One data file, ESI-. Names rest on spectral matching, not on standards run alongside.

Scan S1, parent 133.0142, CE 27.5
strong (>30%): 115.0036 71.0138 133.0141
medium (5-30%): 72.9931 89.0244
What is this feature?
Putatively Malic acid (C4H6O5, [M-H]-): OC(=O)CC(O)C(=O)O.
Peaks:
- 71.0138 = C3H3O2- loss of CH2O3
- 72.9931 = C2HO3- loss of C2H4O2
- 89.0244 = C3H5O3- loss of CO2
- 115.0036 = C4H3O4- loss of H2O
- 133.0141 = precursor

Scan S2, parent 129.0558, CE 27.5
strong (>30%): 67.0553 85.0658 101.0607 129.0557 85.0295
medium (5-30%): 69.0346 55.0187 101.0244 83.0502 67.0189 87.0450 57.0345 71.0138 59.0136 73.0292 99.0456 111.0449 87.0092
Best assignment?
Composition C6H9O3-; not identified further.
Peaks:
- 55.0187 = C3H3O- loss of C3H6O2
- 57.0345 = C3H5O- loss of C3H4O2
- 59.0136 = C2H3O2- loss of C4H6O
- 67.0189 = C4H3O- loss of C2H6O2
- 67.0553 = C5H7- loss of CH2O3
- 69.0346 = C4H5O- loss of C2H4O2
- 71.0138 = C3H3O2- loss of C3H6O
- 73.0292 = C3H5O2- loss of C3H4O
- 83.0502 = C5H7O- loss of CH2O2
- 85.0295 = C4H5O2- loss of C2H4O
- 85.0658 = C5H9O- loss of CO2
- 87.0092 = C3H3O3- loss of C3H6
- 87.0450 = C4H7O2- loss of C2H2O
- 99.0456 = C5H7O2- loss of CH2O
- 101.0244 = C4H5O3- loss of C2H4
- 101.0607 = C5H9O2- loss of CO
- 111.0449 = C6H7O2- loss of H2O
- 129.0557 = precursor

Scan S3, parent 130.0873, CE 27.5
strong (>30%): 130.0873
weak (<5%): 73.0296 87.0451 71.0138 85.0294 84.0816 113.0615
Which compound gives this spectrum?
Composition C6H12NO2-; not identified further.
Peaks:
- 71.0138 = C3H3O2- loss of C3H9N
- 73.0296 = C3H5O2- loss of C3H7N
- 84.0816 = C5H10N- loss of CH2O2
- 85.0294 = C4H5O2- loss of C2H7N
- 87.0451 = C4H7O2- loss of C2H5N
- 113.0615 = C6H9O2- loss of NH3
- 130.0873 = precursor

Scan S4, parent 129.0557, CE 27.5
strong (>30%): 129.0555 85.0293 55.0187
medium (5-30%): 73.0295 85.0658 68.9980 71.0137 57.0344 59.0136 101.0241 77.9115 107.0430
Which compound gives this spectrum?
Composition C6H9O3-; not identified further.
Peaks:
- 55.0187 = C3H3O- loss of C3H6O2
- 57.0344 = C3H5O- loss of C3H4O2
- 59.0136 = C2H3O2- loss of C4H6O
- 68.9980 = C3HO2- loss of C3H8O
- 71.0137 = C3H3O2- loss of C3H6O
- 73.0295 = C3H5O2- loss of C3H4O
- 85.0293 = C4H5O2- loss of C2H4O
- 85.0658 = C5H9O- loss of CO2
- 101.0241 = C4H5O3- loss of C2H4
- 129.0555 = precursor

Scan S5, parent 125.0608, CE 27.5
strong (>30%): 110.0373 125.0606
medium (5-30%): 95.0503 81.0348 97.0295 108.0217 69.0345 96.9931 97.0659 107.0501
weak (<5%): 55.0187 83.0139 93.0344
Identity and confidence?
C7H9O2-; most likely C7H10O2 as [M-H]-. No structure assigned.
Chance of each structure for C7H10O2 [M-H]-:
- 0.07 3,4-Dimethyl-1,2-cyclopentanedione, CC1CC(=O)C(=O)C1C
- 0.06 3-(hydroxymethyl)-2-methylcyclopent-2-en-1-one, CC1=C(CO)CCC1=O
- 0.04 CCC1=C(O)C(=O)CC1
- 0.04 2-(hydroxymethylidene)-5-methylcyclopentan-1-one, CC1CCC(=CO)C1=O
- 0.04 2-(Hydroxymethyl)-3-methylcyclopent-2-en-1-one, CC1=C(CO)C(=O)CC1
- 0.75 none of these
Peaks:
- 55.0187 = C3H3O- loss of C4H6O
- 69.0345 = C4H5O- loss of C3H4O
- 81.0348 = C5H5O- loss of C2H4O
- 83.0139 = C4H3O2- loss of C3H6
- 93.0344 = C6H5O- loss of CH4O
- 95.0503 = C6H7O- loss of CH2O
- 97.0295 = C5H5O2- loss of C2H4
- 97.0659 = C6H9O- loss of CO
- 107.0501 = C7H7O- loss of H2O
- 110.0373 = C6H6O2-•
- 125.0606 = precursor

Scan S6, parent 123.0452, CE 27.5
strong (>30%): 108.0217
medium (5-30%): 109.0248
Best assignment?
C7H7O2-; most likely C7H8O2 as [M-H]-. No structure assigned.
Chance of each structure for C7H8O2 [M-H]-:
- 0.16 Guaiacol, COc1ccccc1O
- 0.15 4-Methoxyphenol, COc1ccc(O)cc1
- 0.07 3-methoxyphenol, COc1cccc(O)c1
- 0.06 4-Methylcatechol, Cc1ccc(O)c(O)c1
- 0.56 none of these
Peaks:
- 108.0217 = C6H4O2-•

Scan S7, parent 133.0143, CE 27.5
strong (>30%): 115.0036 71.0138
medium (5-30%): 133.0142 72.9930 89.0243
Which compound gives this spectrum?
Level 2: Malic acid | C4H6O5 | [M-H]- | O=C(O)CC(O)C(=O)O.
Peaks:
- 71.0138 = C3H3O2- loss of CH2O3
- 72.9930 = C2HO3- loss of C2H4O2
- 89.0243 = C3H5O3- loss of CO2
- 115.0036 = C4H3O4- loss of H2O
- 133.0142 = precursor

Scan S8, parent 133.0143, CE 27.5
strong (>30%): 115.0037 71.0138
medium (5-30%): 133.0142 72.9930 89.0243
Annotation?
Composition C4H5O5-; not identified further.
Peaks:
- 71.0138 = C3H3O2- loss of CH2O3
- 72.9930 = C2HO3- loss of C2H4O2
- 89.0243 = C3H5O3- loss of CO2
- 115.0037 = C4H3O4- loss of H2O
- 133.0142 = precursor

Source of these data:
Study organism: Forsythia viridissima
MS platform: Q Exactive
Dataset: Reference metabolome of Forsythia viridissima, several tissues, redundant spectra removed
